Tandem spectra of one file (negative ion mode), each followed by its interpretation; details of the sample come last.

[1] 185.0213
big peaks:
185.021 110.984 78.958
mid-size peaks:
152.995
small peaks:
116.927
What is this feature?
The ion is C4H10O6P-. Class: Organic phosphoric acids and derivatives. Retention time: 1.4 min. CE 40.
Peak assignments: 78.958 = O3P-; 110.984 = CH4O4P- (C3H6O2 lost); 152.995 = C3H6O5P- (CH4O lost); 185.021 = C4H10O6P- precursor

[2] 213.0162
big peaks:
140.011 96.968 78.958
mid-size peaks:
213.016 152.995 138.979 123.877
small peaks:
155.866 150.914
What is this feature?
The ion is C5H10O7P-. Retention time: 1.4 min. CE 40.
Peak assignments: 78.958 = O3P-; 96.968 = H2O4P-; 138.979 = C2H4O5P- (C3H6O2 lost); 152.995 = C3H6O5P- (C2H4O2 lost); 213.016 = C5H10O7P- precursor

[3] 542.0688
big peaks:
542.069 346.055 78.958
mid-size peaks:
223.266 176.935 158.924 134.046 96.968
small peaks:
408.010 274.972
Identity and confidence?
Level 3: related to the [M-H]- ion of Adenosine 5'-diphosphoribose, Nc1ncnc2c1ncn2C1OC(COP(=O)(O)OP(=O)(O)OCC(O)C(O)C(O)C=O)C(O)C1O, with -O (-15.9949 Da). So [M-H]- of C15H23N5O13P2. Probably one oxygen fewer (a deoxy form); the site is not known. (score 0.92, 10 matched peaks). Retention time: 1.5 min. CE 40.
Peak assignments: 78.958 = O3P-; 96.968 = H2O4P-; 542.069 = C15H22N5O13P2- precursor

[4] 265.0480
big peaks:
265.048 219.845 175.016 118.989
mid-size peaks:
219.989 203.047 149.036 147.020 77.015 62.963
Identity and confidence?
Ion C9H14O7P-, likely [M-H]- of C9H15O7P; structure open. Retention time: 2.2 min. CE 40.
Peak assignments: 118.989 = C3H4O3P-; 147.020 = C5H8O3P-; 149.036 = C5H10O3P-; 175.016 = C6H8O4P- (C3H6O3 lost); 203.047 = C8H12O4P- (CH2O3 lost); 265.048 = C9H14O7P- precursor
Candidates for C9H15O7P [M-H]-, with the chance of each: 3-[bis(2-carboxyethyl)phosphoryl]propanoic acid, O=C(O)CCP(=O)(CCC(=O)O)CCC(=O)O: 0.43; O=C(O)CCC(CP(O)CCC(=O)O)C(=O)O: 0.06; C=C(CP(=O)(CCC(=O)O)CCC(=O)O)OO: 0.04; other: 0.47

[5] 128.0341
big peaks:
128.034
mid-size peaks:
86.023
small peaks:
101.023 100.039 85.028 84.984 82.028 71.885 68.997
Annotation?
The ion is C5H6NO3-. Retention time: 2.2 min. CE 40.
Peak assignments: 68.997 = C3HO2- (C2H5NO lost); 82.028 = C4H4NO- (CH2O2 lost); 85.028 = C4H5O2- (HNCO lost); 86.023 = C3H4NO2- (C2H2O lost); 100.039 = C4H6NO2- (CO lost); 101.023 = C4H5O3- (HCN lost); 128.034 = C5H6NO3- precursor

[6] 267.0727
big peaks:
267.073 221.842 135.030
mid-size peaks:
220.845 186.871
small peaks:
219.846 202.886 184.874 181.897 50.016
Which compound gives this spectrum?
The ion is C10H11N4O5-. Class: Purine nucleosides. Retention time: 3.5 min. CE 40.
Peak assignments: 135.030 = C5H3N4O-; 267.073 = C10H11N4O5- precursor

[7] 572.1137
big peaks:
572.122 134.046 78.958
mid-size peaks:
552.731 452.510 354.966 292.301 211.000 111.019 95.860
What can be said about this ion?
Ion C19H23N7O12P-, likely [M-H]- of C19H24N7O12P; structure open. Retention time: 4.9 min. CE 40.
Peak assignments: 78.958 = O3P-; 111.019 = C4H3N2O2-
Candidates for C19H24N7O12P [M-H]-, with the chance of each: Nc1ncnc2c1ncn2C1OC(CO)C(OP(=O)(O)OCC2OC(n3ccc(=O)[nH]c3=O)C(O)C2O)C1O: 0.48; Uridylyladenosine, Nc1ncnc2c1ncn2C1OC(COP(=O)(O)OC2C(CO)OC(n3ccc(=O)[nH]c3=O)C2O)C(O)C1O: 0.15; Nc1ncnc2c1ncn2C1OC(CO)C(O)C1OP(=O)(O)OCC1OC(n2ccc(=O)[nH]c2=O)C(O)C1O: 0.07; Nc1ncnc2c1ncn2C1OC(COP(=O)(O)OC2C(O)C(CO)OC2n2ccc(O)nc2=O)C(O)C1O: 0.05; other: 0.25

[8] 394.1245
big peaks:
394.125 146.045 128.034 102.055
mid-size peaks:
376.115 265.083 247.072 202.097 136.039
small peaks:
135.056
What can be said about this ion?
Ion C17H20N3O8-, likely [M-H]- of C17H21N3O8; structure open. Class: Carboxylic acids and derivatives. Retention time: 4.9 min. CE 40.
Peak assignments: 102.055 = C4H8NO2-; 128.034 = C5H6NO3-; 135.056 = C7H7N2O-; 136.039 = C7H6NO2-; 146.045 = C5H8NO4-; 202.097 = C11H12N3O-; 247.072 = C12H11N2O4-; 265.083 = C12H13N2O5-; 376.115 = C17H18N3O7- (H2O lost); 394.125 = C17H20N3O8- precursor
Candidates for C17H21N3O8 [M-H]-, with the chance of each: Nc1ccc(C(=O)NC(CCC(=O)O)C(=O)NC(CCC(=O)O)C(=O)O)cc1: 0.08; Nc1ccc(C(=O)NC(CCC(=O)NC(CCC(=O)O)C(=O)O)C(=O)O)cc1 (in silico): 0.07; other: 0.85

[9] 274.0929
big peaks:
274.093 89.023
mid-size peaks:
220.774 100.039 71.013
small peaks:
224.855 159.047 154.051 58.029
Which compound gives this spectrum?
The ion is C11H16NO7-. Retention time: 4.9 min. CE 40.
Peak assignments: 58.029 = C2H4NO-; 71.013 = C3H3O2-; 89.023 = C3H5O3-; 100.039 = C4H6NO2-; 154.051 = C7H8NO3-; 274.093 = C11H16NO7- precursor

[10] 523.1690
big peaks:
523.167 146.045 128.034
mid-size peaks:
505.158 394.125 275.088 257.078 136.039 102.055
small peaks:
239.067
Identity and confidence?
Ion C22H27N4O11-, likely [M-H]- of C22H28N4O11; structure open. Retention time: 4.9 min. CE 40.
Peak assignments: 102.055 = C4H8NO2-; 128.034 = C5H6NO3-; 136.039 = C7H6NO2-; 146.045 = C5H8NO4-; 239.067 = C10H11N2O5-; 257.078 = C10H13N2O6-; 275.088 = C10H15N2O7-; 394.125 = C17H20N3O8-; 505.158 = C22H25N4O10- (H2O lost); 523.167 = C22H27N4O11- precursor
Candidates for C22H28N4O11 [M-H]-, with the chance of each: Nc1ccc(C(=O)NC(CCC(=O)NC(CCC(=O)NC(CCC(=O)O)C(=O)O)C(=O)O)C(=O)O)cc1: 0.49; Nc1ccc(C(=O)NC(CCC(=O)O)C(=O)NC(CCC(=O)O)C(=O)NC(CCC(=O)O)C(=O)O)cc1: 0.03; other: 0.48

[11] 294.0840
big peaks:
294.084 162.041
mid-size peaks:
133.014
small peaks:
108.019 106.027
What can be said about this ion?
The ion is C11H12N5O5-. Class: Purine nucleosides. Retention time: 5.0 min. CE 40.
Peak assignments: 162.041 = C6H4N5O-; 294.084 = C11H12N5O5- precursor

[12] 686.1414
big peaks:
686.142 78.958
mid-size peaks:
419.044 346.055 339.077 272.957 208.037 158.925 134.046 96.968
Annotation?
Best structure, with high confidence: 3'-Dephosphocoenzyme A, CC(C)(COP(=O)(O)OP(=O)(O)OCC1OC(n2cnc3c(N)ncnc32)C(O)C1O)C(O)C(=O)NCCC(=O)NCCS (C21H35N7O13P2S, [M-H]-). Class: Purine nucleotides. Retention time: 5.0 min. CE 40.
Peak assignments: 78.958 = O3P- metaphosphate; 96.968 = H2O4P- dihydrogen phosphate; 686.142 = C21H34N7O13P2S- precursor
Candidates for C21H35N7O13P2S [M-H]-, with the chance of each: 3'-Dephosphocoenzyme A, CC(C)(COP(=O)(O)OP(=O)(O)OCC1OC(n2cnc3c(N)ncnc32)C(O)C1O)C(O)C(=O)NCCC(=O)NCCS: 0.97; other: 0.03

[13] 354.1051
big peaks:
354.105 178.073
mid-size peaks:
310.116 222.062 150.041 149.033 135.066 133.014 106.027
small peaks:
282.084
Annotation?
Ion C13H16N5O7-, likely [M-H]- of C13H17N5O7; structure open. Class: Purine nucleosides. Retention time: 5.1 min. CE 40.
Peak assignments: 178.073 = C7H8N5O-; 222.062 = C8H8N5O3-; 310.116 = C12H16N5O5- (CO2 lost); 354.105 = C13H16N5O7- precursor
Candidates for C13H17N5O7 [M-H]-, with the chance of each: CC(Nc1nc(O)c2ncn(C3OC(CO)C(O)C3O)c2n1)C(=O)O: 0.17; CC(C(=O)O)C12N=CN(C3OC(CO)C(O)C3O)C1=NC(=N)NC2=O: 0.03; other: 0.80

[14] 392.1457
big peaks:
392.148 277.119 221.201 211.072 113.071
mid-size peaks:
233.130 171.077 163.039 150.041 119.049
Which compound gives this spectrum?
Ion C18H22N3O7-, likely [M-H]- of C18H23N3O7; structure open. Retention time: 5.1 min. CE 40.
Peak assignments: 113.071 = C5H9N2O-; 119.049 = C8H7O-; 150.041 = C4H8NO5-; 163.039 = C9H7O3-; 171.077 = C7H11N2O3-; 211.072 = C9H11N2O4-; 233.130 = C13H17N2O2-; 277.119 = C14H17N2O4-; 392.148 = C18H22N3O7- precursor
Candidates for C18H23N3O7 [M-H]-, with the chance of each: Asp-Pro-Tyr, NC(CC(=O)O)C(=O)N1CCCC1C(=O)NC(Cc1ccc(O)cc1)C(=O)O: 0.44; other: 0.56

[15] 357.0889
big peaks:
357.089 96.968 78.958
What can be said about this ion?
The ion is C11H22N2O7PS-. Retention time: 5.1 min. CE 40.
Peak assignments: 78.958 = O3P-; 96.968 = H2O4P-; 357.089 = C11H22N2O7PS- precursor

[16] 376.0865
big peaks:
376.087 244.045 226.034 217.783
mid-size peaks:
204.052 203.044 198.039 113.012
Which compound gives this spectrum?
Ion C13H15N5NaO7-, likely [M+Na-2H]- of C13H17N5O7; structure open. Class: Purine nucleosides. Another ion of the same compound would help confirm this. Retention time: 5.1 min. CE 40.

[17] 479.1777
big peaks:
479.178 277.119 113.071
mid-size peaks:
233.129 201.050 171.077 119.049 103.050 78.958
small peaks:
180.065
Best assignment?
Ion C21H27N4O9-, likely [M-H]- of C21H28N4O9; structure open. Retention time: 5.1 min. CE 40.
Peak assignments: 103.050 = C3H7N2O2-; 113.071 = C5H9N2O-; 119.049 = C8H7O-; 171.077 = C7H11N2O3-; 180.065 = C9H10NO3-; 201.050 = C7H9N2O5-; 233.129 = C13H17N2O2-; 277.119 = C14H17N2O4-; 479.178 = C21H27N4O9- precursor
Candidates for C21H28N4O9 [M-H]-, with the chance of each: NC(CO)C(=O)NC(CC(=O)O)C(=O)N1CCCC1C(=O)NC(Cc1ccc(O)cc1)C(=O)O (in silico): 0.17; other: 0.83

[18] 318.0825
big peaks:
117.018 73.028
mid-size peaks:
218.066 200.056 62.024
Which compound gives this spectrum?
The ion is C12H16NO9-. Retention time: 5.1 min. CE 40.
Peak assignments: 62.024 = CH4NO2-; 73.028 = C3H5O2-; 117.018 = C4H5O4-; 200.056 = C8H10NO5-; 218.066 = C8H12NO6-

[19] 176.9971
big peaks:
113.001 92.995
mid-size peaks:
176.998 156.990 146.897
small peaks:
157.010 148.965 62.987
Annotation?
The ion is C4H2F5O2-. Retention time: 5.1 min. CE 40.
Peak assignments: 92.995 = C3F3- (CH2F2O2 lost); 113.001 = C3HF4- (CHFO2 lost); 156.990 = C4HF4O2- (HF lost); 176.998 = C4H2F5O2- precursor

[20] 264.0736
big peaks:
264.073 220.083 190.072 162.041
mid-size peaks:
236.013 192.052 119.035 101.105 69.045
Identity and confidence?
The ion is C10H10N5O4-. Class: Pteridines and derivatives. Retention time: 5.2 min. CE 40.
Peak assignments: 69.045 = C3H5N2-; 162.041 = C6H4N5O-; 190.072 = C8H8N5O- (C2H2O3 lost); 192.052 = C7H6N5O2- (C3H4O2 lost); 220.083 = C9H10N5O2- (CO2 lost); 264.073 = C10H10N5O4- precursor

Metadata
Species: Edwardsiella tarda
Instrument: Agilent 6470A
Time: 5 h
Material: Bacterial cells
Strain: ATCC 15947
Medium: M9 minimal medium
Treatment: control (no arginine)
Sample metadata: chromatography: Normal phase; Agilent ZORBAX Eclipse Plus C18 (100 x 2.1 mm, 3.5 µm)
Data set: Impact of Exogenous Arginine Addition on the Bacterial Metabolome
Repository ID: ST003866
